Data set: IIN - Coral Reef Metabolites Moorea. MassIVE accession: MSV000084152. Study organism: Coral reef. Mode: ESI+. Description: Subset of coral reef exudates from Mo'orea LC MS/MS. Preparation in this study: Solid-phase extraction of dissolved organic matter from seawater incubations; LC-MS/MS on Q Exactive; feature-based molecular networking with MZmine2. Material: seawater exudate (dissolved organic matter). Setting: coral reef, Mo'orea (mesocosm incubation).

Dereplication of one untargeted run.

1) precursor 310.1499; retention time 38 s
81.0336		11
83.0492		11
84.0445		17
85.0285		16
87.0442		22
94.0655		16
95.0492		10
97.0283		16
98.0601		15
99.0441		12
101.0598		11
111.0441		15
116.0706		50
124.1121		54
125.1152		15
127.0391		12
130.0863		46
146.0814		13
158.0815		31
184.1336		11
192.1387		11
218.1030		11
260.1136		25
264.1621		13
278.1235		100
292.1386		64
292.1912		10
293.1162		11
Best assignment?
The ion is C12H24NO8+. Confidence 0.97.
Peak assignments: 292.1386 = C12H22NO7+ (H2O lost) | 278.1235 = C11H20NO7+ (CH4O lost) | 260.1136 = C11H18NO6+ (CH6O2 lost) | 218.1030 = C9H16NO5+ (C3H8O3 lost) | 184.1336 = C10H18NO2+ | 158.0815 = C7H12NO3+ | 146.0814 = C6H12NO3+ | 130.0863 = C6H12NO2+ | 127.0391 = C6H7O3+ | 124.1121 = C8H14N+ | 116.0706 = C5H10NO2+ | 111.0441 = C6H7O2+ | 101.0598 = C5H9O2+ | 99.0441 = C5H7O2+ | 98.0601 = C5H8NO+ | 97.0283 = C5H5O2+ | 95.0492 = C6H7O+ | 94.0655 = C6H8N+ | 87.0442 = C4H7O2+ | 85.0285 = C4H5O2+ | 84.0445 = C4H6NO+ | 83.0492 = C5H7O+ | 81.0336 = C5H5O+

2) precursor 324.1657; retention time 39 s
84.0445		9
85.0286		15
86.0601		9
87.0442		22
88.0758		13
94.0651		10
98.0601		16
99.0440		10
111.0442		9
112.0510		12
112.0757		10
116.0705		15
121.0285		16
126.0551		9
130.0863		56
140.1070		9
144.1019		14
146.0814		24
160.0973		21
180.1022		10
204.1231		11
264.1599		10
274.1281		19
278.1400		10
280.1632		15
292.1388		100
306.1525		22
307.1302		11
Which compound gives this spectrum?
The ion is C13H26NO8+. Confidence 0.98.
Peak assignments: 292.1388 = C12H22NO7+ (CH4O lost) | 274.1281 = C12H20NO6+ (CH6O2 lost) | 204.1231 = C9H18NO4+ | 180.1022 = C10H14NO2+ | 160.0973 = C7H14NO3+ | 146.0814 = C6H12NO3+ | 144.1019 = C7H14NO2+ | 140.1070 = C8H14NO+ | 130.0863 = C6H12NO2+ | 126.0551 = C6H8NO2+ | 121.0285 = C7H5O2+ | 116.0705 = C5H10NO2+ | 112.0757 = C6H10NO+ | 111.0442 = C6H7O2+ | 99.0440 = C5H7O2+ | 98.0601 = C5H8NO+ | 94.0651 = C6H8N+ | 88.0758 = C4H10NO+ | 87.0442 = C4H7O2+ | 86.0601 = C4H8NO+ | 85.0286 = C4H5O2+ | 84.0445 = C4H6NO+

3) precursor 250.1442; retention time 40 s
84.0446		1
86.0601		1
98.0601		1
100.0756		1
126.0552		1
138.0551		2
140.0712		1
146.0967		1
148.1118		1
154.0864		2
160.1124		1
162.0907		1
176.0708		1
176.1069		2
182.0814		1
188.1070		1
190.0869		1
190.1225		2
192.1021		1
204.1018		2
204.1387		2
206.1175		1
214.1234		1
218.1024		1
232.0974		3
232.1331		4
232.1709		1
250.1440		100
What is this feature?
The ion is C14H20NO3+. Confidence 0.95.
Peak assignments: 250.1440 = precursor | 232.1331 = C14H18NO2+ (H2O lost) | 214.1234 = C14H16NO+ (2 H2O lost) | 206.1175 = C12H16NO2+ (C2H4O lost) | 204.1387 = C13H18NO+ (CH2O2 lost) | 204.1018 = C12H14NO2+ (C2H6O lost) | 192.1021 = C11H14NO2+ (C3H6O lost) | 190.1225 = C12H16NO+ (C2H4O2 lost) | 190.0869 = C11H12NO2+ (C3H8O lost) | 188.1070 = C12H14NO+ (C2H6O2 lost) | 182.0814 = C9H12NO3+ (C5H8 lost) | 176.1069 = C11H14NO+ (C3H6O2 lost) | 176.0708 = C10H10NO2+ (C4H10O lost) | 162.0907 = C10H12NO+ (C4H8O2 lost) | 160.1124 = C11H14N+ (C3H6O3 lost) | 154.0864 = C8H12NO2+ (C6H8O lost) | 148.1118 = C10H14N+ | 146.0967 = C10H12N+ | 140.0712 = C7H10NO2+ | 138.0551 = C7H8NO2+ | 126.0552 = C6H8NO2+ | 100.0756 = C5H10NO+ | 98.0601 = C5H8NO+ | 86.0601 = C4H8NO+ | 84.0446 = C4H6NO+

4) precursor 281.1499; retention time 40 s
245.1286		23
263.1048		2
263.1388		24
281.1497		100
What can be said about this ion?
The ion is C14H21N2O4+. Confidence 0.99.
Peak assignments: 281.1497 = precursor | 263.1388 = C14H19N2O3+ (H2O lost) | 245.1286 = C14H17N2O2+ (2 H2O lost)
Structure candidates for C14H20N2O4 [M+H]+, most likely first: NCCCC(NC(Cc1ccccc1)C(=O)O)C(=O)O: 8% | 2,5-bis(propylamino)terephthalic acid, CCCNc1cc(C(=O)O)c(NCCC)cc1C(=O)O: 8% | other: 84%

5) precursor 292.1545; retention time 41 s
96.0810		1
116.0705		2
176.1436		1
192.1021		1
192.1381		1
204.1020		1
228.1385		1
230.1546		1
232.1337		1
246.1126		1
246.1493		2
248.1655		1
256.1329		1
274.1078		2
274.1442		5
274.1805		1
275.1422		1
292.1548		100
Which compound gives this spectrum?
The ion is C16H22NO4+. Confidence 0.94.
Peak assignments: 292.1548 = precursor | 274.1442 = C16H20NO3+ (H2O lost) | 256.1329 = C16H18NO2+ (2 H2O lost) | 248.1655 = C15H22NO2+ (CO2 lost) | 246.1493 = C15H20NO2+ (CH2O2 lost) | 246.1126 = C14H16NO3+ (C2H6O lost) | 232.1337 = C14H18NO2+ (C2H4O2 lost) | 230.1546 = C15H20NO+ (CH2O3 lost) | 228.1385 = C15H18NO+ (CH2O2 + H2O lost) | 204.1020 = C12H14NO2+ (C4H8O2 lost) | 192.1381 = C12H18NO+ | 192.1021 = C11H14NO2+ | 176.1436 = C12H18N+ | 116.0705 = C5H10NO2+ | 96.0810 = C6H10N+

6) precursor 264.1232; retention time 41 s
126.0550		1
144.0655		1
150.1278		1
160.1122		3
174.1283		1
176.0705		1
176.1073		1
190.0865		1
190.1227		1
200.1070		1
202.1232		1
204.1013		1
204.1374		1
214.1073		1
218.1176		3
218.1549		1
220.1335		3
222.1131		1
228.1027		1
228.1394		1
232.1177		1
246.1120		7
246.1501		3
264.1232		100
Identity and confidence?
The ion is C14H18NO4+. Confidence 1.00.
Peak assignments: 264.1232 = precursor | 246.1120 = C14H16NO3+ (H2O lost) | 228.1027 = C14H14NO2+ (2 H2O lost) | 222.1131 = C12H16NO3+ (C2H2O lost) | 220.1335 = C13H18NO2+ (CO2 lost) | 218.1176 = C13H16NO2+ (CH2O2 lost) | 214.1073 = C10H16NO4+ (C4H2 lost) | 204.1013 = C12H14NO2+ (C2H4O2 lost) | 202.1232 = C13H16NO+ (CH2O3 lost) | 200.1070 = C13H14NO+ (CH2O2 + H2O lost) | 190.1227 = C12H16NO+ (C2H2O3 lost) | 190.0865 = C11H12NO2+ (C3H6O2 lost) | 176.1073 = C11H14NO+ (C3H4O3 lost) | 176.0705 = C10H10NO2+ (C4H8O2 lost) | 174.1283 = C12H16N+ (C2H2O4 lost) | 160.1122 = C11H14N+ | 150.1278 = C10H16N+ | 144.0655 = C6H10NO3+ | 126.0550 = C6H8NO2+

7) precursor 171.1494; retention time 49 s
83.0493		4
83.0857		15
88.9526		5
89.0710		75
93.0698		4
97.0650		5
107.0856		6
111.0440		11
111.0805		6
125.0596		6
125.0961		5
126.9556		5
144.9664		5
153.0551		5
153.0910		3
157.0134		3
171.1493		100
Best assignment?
Ion C9H19N2O+, likely [M+H]+ of C9H18N2O; structure open. Confidence 0.94.
Peak assignments: 171.1493 = precursor | 125.0961 = C8H13O+ (CH6N2 lost) | 111.0805 = C7H11O+ (C2H8N2 lost) | 107.0856 = C8H11+ (CH8N2O lost) | 97.0650 = C6H9O+ (C3H10N2 lost) | 93.0698 = C7H9+ (C2H10N2O lost) | 89.0710 = C3H9N2O+ (C6H10 lost) | 83.0857 = C6H11+ (C3H8N2O lost) | 83.0493 = C5H7O+ (C4H12N2 lost)

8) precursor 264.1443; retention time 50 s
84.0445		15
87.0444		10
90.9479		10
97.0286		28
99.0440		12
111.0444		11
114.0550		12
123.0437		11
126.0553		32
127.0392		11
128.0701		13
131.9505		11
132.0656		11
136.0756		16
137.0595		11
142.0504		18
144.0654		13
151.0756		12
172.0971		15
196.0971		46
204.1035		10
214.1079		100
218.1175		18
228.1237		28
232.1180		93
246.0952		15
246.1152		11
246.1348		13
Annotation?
Ion C11H22NO6+, likely [M+H]+ of C11H21NO6; structure open. Confidence 0.95.
Peak assignments: 246.1348 = C11H20NO5+ (H2O lost) | 232.1180 = C10H18NO5+ (CH4O lost) | 228.1237 = C11H18NO4+ (2 H2O lost) | 214.1079 = C10H16NO4+ (CH6O2 lost) | 196.0971 = C10H14NO3+ (CH8O3 lost) | 172.0971 = C8H14NO3+ (C3H8O3 lost) | 151.0756 = C9H11O2+ | 144.0654 = C6H10NO3+ | 142.0504 = C6H8NO3+ | 137.0595 = C8H9O2+ | 136.0756 = C8H10NO+ | 132.0656 = C5H10NO3+ | 128.0701 = C6H10NO2+ | 127.0392 = C6H7O3+ | 126.0553 = C6H8NO2+ | 123.0437 = C7H7O2+ | 114.0550 = C5H8NO2+ | 111.0444 = C6H7O2+ | 99.0440 = C5H7O2+ | 97.0286 = C5H5O2+ | 87.0444 = C4H7O2+ | 84.0445 = C4H6NO+
